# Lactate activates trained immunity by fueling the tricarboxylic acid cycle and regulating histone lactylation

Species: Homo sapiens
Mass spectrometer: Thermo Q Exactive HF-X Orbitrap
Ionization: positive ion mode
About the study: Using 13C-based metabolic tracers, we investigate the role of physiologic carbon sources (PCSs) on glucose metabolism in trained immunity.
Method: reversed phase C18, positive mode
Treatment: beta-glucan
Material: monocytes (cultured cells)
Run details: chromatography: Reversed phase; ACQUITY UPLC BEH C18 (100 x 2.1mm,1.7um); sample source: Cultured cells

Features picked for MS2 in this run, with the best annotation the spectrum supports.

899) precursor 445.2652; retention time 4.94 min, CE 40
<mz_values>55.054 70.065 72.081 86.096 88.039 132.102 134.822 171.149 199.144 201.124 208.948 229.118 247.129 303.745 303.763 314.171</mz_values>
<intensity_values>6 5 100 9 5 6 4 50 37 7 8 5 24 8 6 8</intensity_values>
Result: C20H37N4O7+; most likely C20H36N4O7 as [M+H]+. No structure assigned.
Peak formulas, by exact mass: 314.171 C14H24N3O5+ | 247.129 C10H19N2O5+ | 229.118 C10H17N2O4+ | 201.124 C9H17N2O3+ | 199.144 C10H19N2O2+ | 171.149 C9H19N2O+ | 132.102 C6H14NO2+ | 88.039 C3H6NO2+ | 86.096 C5H12N+ | 72.081 C4H10N+ | 70.065 C4H8N+ | 55.054 C4H7+
Candidates for C20H36N4O7 [M+H]+, with the chance of each: CCC(C)C(NC(=O)C(CC(=O)O)NC(=O)C(NC(=O)C(N)C(C)C)C(C)C)C(=O)O (in silico), p=9% | CCC(C)C(NC(=O)C(NC(=O)C(N)C(C)C)C(C)C)C(=O)NC(CC(=O)O)C(=O)O, p=6% | CC(C)CC(NC(=O)C(CC(=O)O)NC(=O)C(NC(=O)C(N)C(C)C)C(C)C)C(=O)O (in silico), p=5% | other, p=80%

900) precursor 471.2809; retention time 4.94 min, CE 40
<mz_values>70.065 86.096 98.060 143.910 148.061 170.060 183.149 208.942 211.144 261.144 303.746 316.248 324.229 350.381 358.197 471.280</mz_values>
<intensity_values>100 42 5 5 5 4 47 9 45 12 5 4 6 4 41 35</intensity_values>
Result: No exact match. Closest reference: diprotin A, CCC(C)C(N)C(=O)N1CCCC1C(=O)NC(C(=O)O)C(C)CC ([M+H]+ 342.2387), shifted by +129.0426 (+C5H7NO3). Likely C22H38N4O7, observed as [M+H]+. Probably a glutamyl residue added; the site is not known. The scaffold is a hypothesis.
Peak formulas, by exact mass: 471.280 C22H39N4O7+ (precursor) | 358.197 C16H28N3O6+ | 261.144 C11H21N2O5+ | 211.144 C11H19N2O2+ | 183.149 C10H19N2O+ | 98.060 C5H8NO+ | 86.096 C5H12N+ | 70.065 C4H8N+

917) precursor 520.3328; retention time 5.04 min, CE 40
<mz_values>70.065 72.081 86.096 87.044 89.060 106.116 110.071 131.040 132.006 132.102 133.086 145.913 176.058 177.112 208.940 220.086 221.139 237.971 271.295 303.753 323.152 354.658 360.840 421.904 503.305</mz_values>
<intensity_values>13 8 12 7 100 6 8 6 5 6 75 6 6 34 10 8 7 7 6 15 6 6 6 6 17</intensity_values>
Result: Ion formula C22H50NO12+; adduct and structure open. Class: Organooxygen compounds.
Peak formulas, by exact mass: 503.305 C22H47O12+ (loss of NH3) | 221.139 C10H21O5+ | 177.112 C8H17O4+ | 133.086 C6H13O3+ | 89.060 C4H9O2+ | 87.044 C4H7O2+

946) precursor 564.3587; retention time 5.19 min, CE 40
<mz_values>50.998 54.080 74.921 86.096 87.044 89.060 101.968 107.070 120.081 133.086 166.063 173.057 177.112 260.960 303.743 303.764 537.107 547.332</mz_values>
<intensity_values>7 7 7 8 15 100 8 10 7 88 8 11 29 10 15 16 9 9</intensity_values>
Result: [M+NH4]+ of C24H50O13: dodecaethylene glycol, OCCOCCOCCOCCOCCOCCOCCOCCOCCOCCOCCOCCO. Class: Organooxygen compounds.
Peak formulas, by exact mass: 547.332 C24H51O13+ (loss of NH3) | 177.112 C8H17O4+ from *CCOCCOCCOCCO | 133.086 C6H13O3+ from *CCOCCOCCO | 107.070 C4H11O3+ from *OCCOCCO | 89.060 C4H9O2+ from *CCOCCO | 87.044 C4H7O2+
Candidates for C24H50O13 [M+NH4]+, with the chance of each: dodecaethylene glycol, OCCOCCOCCOCCOCCOCCOCCOCCOCCOCCOCCOCCO, p=93% | other, p=7%

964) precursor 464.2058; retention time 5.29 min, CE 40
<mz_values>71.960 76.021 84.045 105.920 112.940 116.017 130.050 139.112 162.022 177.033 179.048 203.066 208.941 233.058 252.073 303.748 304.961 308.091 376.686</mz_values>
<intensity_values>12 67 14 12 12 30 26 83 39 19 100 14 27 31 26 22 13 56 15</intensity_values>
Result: Level 3: C19H33N3O8S | [M+H]+ | 4-hydroxynonenal glutathione or isomer | CCCCCC(O)C(CC=O)SCC(NC(=O)CCC(N)C(=O)O)C(=O)NCC(=O)O. (Carboxylic acids and derivatives).
Peak formulas, by exact mass: 308.091 C10H18N3O6S+ | 233.058 C8H13N2O4S+ | 162.022 C5H8NO3S+ | 139.112 C9H15O+ | 130.050 C5H8NO3+ | 116.017 C4H6NOS+ | 84.045 C4H6NO+ | 76.021 C2H6NS+

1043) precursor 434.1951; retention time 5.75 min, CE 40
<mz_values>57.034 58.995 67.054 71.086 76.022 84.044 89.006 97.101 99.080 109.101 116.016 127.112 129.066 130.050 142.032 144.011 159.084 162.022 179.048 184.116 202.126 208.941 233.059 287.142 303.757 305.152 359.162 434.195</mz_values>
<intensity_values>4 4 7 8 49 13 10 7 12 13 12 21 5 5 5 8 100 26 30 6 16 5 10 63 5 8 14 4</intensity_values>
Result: C18H32N3O7S+; most likely C18H31N3O7S as [M+H]+. No structure assigned. Class: Carboxylic acids and derivatives.
Peak formulas, by exact mass: 434.195 C18H32N3O7S+ (precursor) | 359.162 C16H27N2O5S+ (loss of C2H5NO2) | 305.152 C13H25N2O4S+ | 287.142 C13H23N2O3S+ | 233.059 C8H13N2O4S+ | 202.126 C10H20NOS+ | 184.116 C10H18NS+ | 162.022 C5H8NO3S+ | 159.084 C8H15OS+ | 144.011 C5H6NO2S+ | 142.032 C6H8NOS+ | 130.050 C5H8NO3+ | 129.066 C5H9N2O2+ | 127.112 C8H15O+ | 116.016 C4H6NOS+ | 109.101 C8H13+ | 99.080 C6H11O+ | 97.101 C7H13+ | 89.006 C3H5OS+ | 84.044 C4H6NO+ | 76.022 C2H6NS+ | 71.086 C5H11+ | 67.054 C5H7+ | 58.995 C2H3S+ | 57.034 C3H5O+
Candidates for C18H31N3O7S [M+H]+, with the chance of each: CCCCCC(=O)CCSCC(NC(=O)CCC(N)C(=O)O)C(=O)NCC(=O)O (in silico), p=21% | other, p=79%

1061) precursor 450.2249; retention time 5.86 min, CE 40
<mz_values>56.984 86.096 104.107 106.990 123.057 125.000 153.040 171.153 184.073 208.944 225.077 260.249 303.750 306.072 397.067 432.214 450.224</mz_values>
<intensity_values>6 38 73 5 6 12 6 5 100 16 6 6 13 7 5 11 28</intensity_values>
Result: Level 4: C20H36NO8P | [M+H]+.
Peak formulas, by exact mass: 450.224 C20H37NO8P+ (precursor) | 432.214 C20H35NO7P+ (loss of H2O) | 225.077 C11H13O5+ | 125.000 C2H6O4P+ | 104.107 C5H14NO+ | 86.096 C5H12N+

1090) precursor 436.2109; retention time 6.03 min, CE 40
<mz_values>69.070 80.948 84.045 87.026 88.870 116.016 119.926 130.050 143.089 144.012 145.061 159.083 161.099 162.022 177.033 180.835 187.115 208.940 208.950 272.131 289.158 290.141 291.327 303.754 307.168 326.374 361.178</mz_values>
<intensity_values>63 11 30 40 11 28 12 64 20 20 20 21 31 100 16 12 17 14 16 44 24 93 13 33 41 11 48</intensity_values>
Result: C18H34N3O7S+; most likely C18H33N3O7S as [M+H]+. No structure assigned. Class: Carboxylic acids and derivatives.
Peak formulas, by exact mass: 361.178 C16H29N2O5S+ (loss of C2H5NO2) | 307.168 C13H27N2O4S+ | 290.141 C13H24NO4S+ | 289.158 C13H25N2O3S+ | 272.131 C13H22NO3S+ | 208.950 C3HN2O7S+ | 187.115 C10H19OS+ | 162.022 C5H8NO3S+ | 161.099 C8H17OS+ | 159.083 C8H15OS+ | 145.061 C5H9N2O3+ | 144.012 C5H6NO2S+ | 143.089 C8H15S+ | 130.050 C5H8NO3+ | 116.016 C4H6NOS+ | 87.026 C4H7S+ | 84.045 C4H6NO+ | 69.070 C5H9+

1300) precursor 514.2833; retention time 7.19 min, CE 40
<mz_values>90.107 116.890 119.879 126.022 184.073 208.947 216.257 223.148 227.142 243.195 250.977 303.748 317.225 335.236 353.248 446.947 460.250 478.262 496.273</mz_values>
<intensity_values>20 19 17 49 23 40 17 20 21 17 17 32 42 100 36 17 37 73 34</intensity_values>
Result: Ion formula C26H44NO7S+; adduct and structure open. Class: Steroids and steroid derivatives.
Peak formulas, by exact mass: 496.273 C26H42NO6S+ (loss of H2O) | 478.262 C26H40NO5S+ (loss of 2 H2O) | 460.250 C26H38NO4S+ (loss of 3 H2O) | 353.248 C24H33O2+ | 335.236 C24H31O+ | 317.225 C24H29+ | 243.195 C14H27O3+ | 227.142 C16H19O+ | 223.148 C17H19+ | 126.022 C2H8NO3S+
Candidates for C26H43NO7S [M+H]+, with the chance of each: 7-oxo-taurodeoxycholate, CC(CCC(=O)NCCS(=O)(=O)O)C1CCC2C3C(=O)CC4CC(O)CCC4(C)C3CC(O)C12C, p=39% | CC(CCC(=O)NCCS(=O)(=O)O)C1CCC2C3C(=CC(O)C12C)C1(C)CCC(O)CC1CC3O, p=4% | other, p=57%

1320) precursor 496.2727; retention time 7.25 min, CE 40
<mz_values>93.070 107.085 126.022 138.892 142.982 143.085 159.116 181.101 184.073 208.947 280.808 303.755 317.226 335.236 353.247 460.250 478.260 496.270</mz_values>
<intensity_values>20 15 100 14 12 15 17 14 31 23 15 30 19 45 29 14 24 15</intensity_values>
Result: Level 4: C26H42NO6S+. May be an in-source fragment of 1300.
Peak formulas, by exact mass: 496.270 C26H42NO6S+ (precursor) | 478.260 C26H40NO5S+ (loss of H2O) | 460.250 C26H38NO4S+ (loss of 2 H2O) | 353.247 C24H33O2+ | 335.236 C24H31O+ | 317.226 C24H29+ | 181.101 C14H13+ | 159.116 C12H15+ | 143.085 C11H11+ | 126.022 C2H8NO3S+ | 107.085 C8H11+ | 93.070 C7H9+

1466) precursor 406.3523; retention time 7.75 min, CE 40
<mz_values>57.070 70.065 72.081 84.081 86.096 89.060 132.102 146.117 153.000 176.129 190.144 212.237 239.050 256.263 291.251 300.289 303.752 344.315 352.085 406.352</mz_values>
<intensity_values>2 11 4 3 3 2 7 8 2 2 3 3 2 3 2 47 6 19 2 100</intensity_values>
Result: Ion formula C22H48NO5+; adduct and structure open. Class: Organonitrogen compounds.
Peak formulas, by exact mass: 406.352 C22H48NO5+ (precursor) | 344.315 C20H42NO3+ (loss of C2H6O2) | 300.289 C18H38NO2+ | 256.263 C16H34NO+ | 212.237 C14H30N+ | 190.144 C9H20NO3+ | 176.129 C8H18NO3+ | 146.117 C7H16NO2+ | 132.102 C6H14NO2+ | 86.096 C5H12N+ | 84.081 C5H10N+ | 72.081 C4H10N+ | 70.065 C4H8N+

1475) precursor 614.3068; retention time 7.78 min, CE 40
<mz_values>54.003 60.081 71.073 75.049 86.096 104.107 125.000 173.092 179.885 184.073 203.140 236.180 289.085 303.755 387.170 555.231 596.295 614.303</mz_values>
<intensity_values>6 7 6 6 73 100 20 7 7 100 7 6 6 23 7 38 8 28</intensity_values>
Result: Ion formula C28H50NNaO10P+; adduct and structure open. Class: Fatty Acyls. Another ion of the same compound would help confirm this.
Peak formulas, by exact mass: 614.303 C28H50NNaO10P+ (precursor) | 596.295 C28H48NNaO9P+ (loss of H2O) | 555.231 C25H41NaO10P+ (loss of C3H9N) | 289.085 C19H13O3+ | 203.140 C12H20NaO+ | 104.107 C5H14NO+ | 86.096 C5H12N+ | 60.081 C3H10N+

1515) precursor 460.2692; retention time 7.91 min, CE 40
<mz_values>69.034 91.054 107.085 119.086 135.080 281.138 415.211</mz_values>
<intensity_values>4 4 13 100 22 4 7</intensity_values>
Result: The ion is best explained as C26H38NO6+.
Peak formulas, by exact mass: 415.211 C24H31O6+ (loss of C2H7N) | 281.138 C15H21O5+ | 135.080 C9H11O+ | 119.086 C9H11+ | 107.085 C8H11+

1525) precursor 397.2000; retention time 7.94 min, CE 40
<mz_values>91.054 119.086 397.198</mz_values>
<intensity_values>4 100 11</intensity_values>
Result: Ion formula C24H29O5+; adduct and structure open.
Peak formulas, by exact mass: 397.198 C24H29O5+ (precursor) | 119.086 C9H11+ | 91.054 C7H7+
Candidates for C24H30O6 [M+H-H2O]+, with the chance of each: Dimethyldibenzylidene sorbitol, Cc1ccc(C2OC3COC(c4ccc(C)c(C)c4)OC3C(C(O)CO)O2)cc1C, p=21% | Cc1ccc(C)c(C2OC3COC(c4cc(C)ccc4C)OC3C(C(O)CO)O2)c1, p=7% | other, p=72%

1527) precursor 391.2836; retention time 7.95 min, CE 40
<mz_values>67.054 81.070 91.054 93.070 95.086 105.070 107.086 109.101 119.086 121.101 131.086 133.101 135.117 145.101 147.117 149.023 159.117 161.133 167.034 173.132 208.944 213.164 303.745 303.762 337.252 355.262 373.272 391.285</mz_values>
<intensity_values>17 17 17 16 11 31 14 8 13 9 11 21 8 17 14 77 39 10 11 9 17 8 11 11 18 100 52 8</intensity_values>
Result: Ion formula C24H39O4+; adduct and structure open. Class: Steroids and steroid derivatives.
Peak formulas, by exact mass: 391.285 C24H39O4+ (precursor) | 373.272 C24H37O3+ (loss of H2O) | 355.262 C24H35O2+ (loss of 2 H2O) | 337.252 C24H33O+ (loss of 3 H2O) | 213.164 C16H21+ | 173.132 C13H17+ | 167.034 C8H7O4+ | 161.133 C12H17+ | 159.117 C12H15+ | 149.023 C8H5O3+ | 147.117 C11H15+ | 145.101 C11H13+ | 135.117 C10H15+ | 133.101 C10H13+ | 131.086 C10H11+ | 121.101 C9H13+ | 119.086 C9H11+ | 109.101 C8H13+ | 107.086 C8H11+ | 105.070 C8H9+ | 95.086 C7H11+ | 93.070 C7H9+ | 91.054 C7H7+ | 81.070 C6H9+ | 67.054 C5H7+

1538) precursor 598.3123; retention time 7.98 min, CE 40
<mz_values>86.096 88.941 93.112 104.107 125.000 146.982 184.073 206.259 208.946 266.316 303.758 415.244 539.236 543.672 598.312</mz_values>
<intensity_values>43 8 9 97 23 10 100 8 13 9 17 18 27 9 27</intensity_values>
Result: Ion formula C28H50NNaO9P+; adduct and structure open. Class: Glycerophospholipids. Another ion of the same compound would help confirm this.
Peak formulas, by exact mass: 598.312 C28H50NNaO9P+ (precursor) | 539.236 C25H41NaO9P+ (loss of C3H9N) | 208.946 C2H3NaO8P+ | 146.982 C2H5NaO4P+ | 104.107 C5H14NO+ | 86.096 C5H12N+

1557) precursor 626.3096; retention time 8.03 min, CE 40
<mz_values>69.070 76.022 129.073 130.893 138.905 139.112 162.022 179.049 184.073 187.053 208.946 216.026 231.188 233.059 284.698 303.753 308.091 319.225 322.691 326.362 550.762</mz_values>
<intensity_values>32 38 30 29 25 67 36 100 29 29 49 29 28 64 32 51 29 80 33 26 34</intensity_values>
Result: Ion formula C30H48N3O9S+; adduct and structure open. Class: Carboxylic acids and derivatives.
Peak formulas, by exact mass: 231.188 C12H27N2S+ | 216.026 C6H6N3O6+ | 187.053 C7H11N2O2S+ | 162.022 C5H8NO3S+ | 139.112 C9H15O+ | 129.073 C7H13S+ | 76.022 C2H6NS+ | 69.070 C5H9+

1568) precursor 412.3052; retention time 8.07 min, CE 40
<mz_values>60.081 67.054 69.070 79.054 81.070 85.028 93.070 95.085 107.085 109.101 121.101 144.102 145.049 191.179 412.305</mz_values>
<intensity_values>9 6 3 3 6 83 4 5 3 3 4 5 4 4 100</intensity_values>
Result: Fragments are those of a acylcarnitine. Mass fits CAR 16:2;O, C23H41NO5, as [M+H]+.
Peak formulas, by exact mass: 412.305 C23H42NO5+ (precursor) | 191.179 C14H23+ | 145.049 C6H9O4+ | 144.102 C7H14NO2+ | 121.101 C9H13+ | 95.085 C7H11+ | 93.070 C7H9+ | 85.028 C4H5O2+ | 81.070 C6H9+ | 79.054 C6H7+ | 67.054 C5H7+ | 60.081 C3H10N+

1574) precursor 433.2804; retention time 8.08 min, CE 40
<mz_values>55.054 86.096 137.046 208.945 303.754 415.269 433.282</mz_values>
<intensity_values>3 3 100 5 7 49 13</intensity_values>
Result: Tentative composition C23H37N4O4+.
Peak formulas, by exact mass: 433.282 C23H37N4O4+ (precursor) | 415.269 C23H35N4O3+ (loss of H2O) | 137.046 C5H5N4O+

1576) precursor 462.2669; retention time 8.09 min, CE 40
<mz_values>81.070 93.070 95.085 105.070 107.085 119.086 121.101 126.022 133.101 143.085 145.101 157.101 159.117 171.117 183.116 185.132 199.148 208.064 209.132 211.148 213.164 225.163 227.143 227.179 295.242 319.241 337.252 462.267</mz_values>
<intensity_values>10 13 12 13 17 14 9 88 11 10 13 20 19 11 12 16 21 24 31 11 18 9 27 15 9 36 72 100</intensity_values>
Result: Tentative composition C26H40NO4S+.
Peak formulas, by exact mass: 462.267 C26H40NO4S+ (precursor) | 337.252 C24H33O+ | 319.241 C24H31+ | 295.242 C22H31+ | 227.179 C17H23+ | 227.143 C16H19O+ | 225.163 C17H21+ | 213.164 C16H21+ | 211.148 C16H19+ | 209.132 C16H17+ | 208.064 C7H14NO4S+ | 199.148 C15H19+ | 185.132 C14H17+ | 183.116 C14H15+ | 171.117 C13H15+ | 159.117 C12H15+ | 157.101 C12H13+ | 145.101 C11H13+ | 143.085 C11H11+ | 133.101 C10H13+ | 126.022 C2H8NO3S+ | 121.101 C9H13+ | 119.086 C9H11+ | 107.085 C8H11+ | 105.070 C8H9+ | 95.085 C7H11+ | 93.070 C7H9+ | 81.070 C6H9+
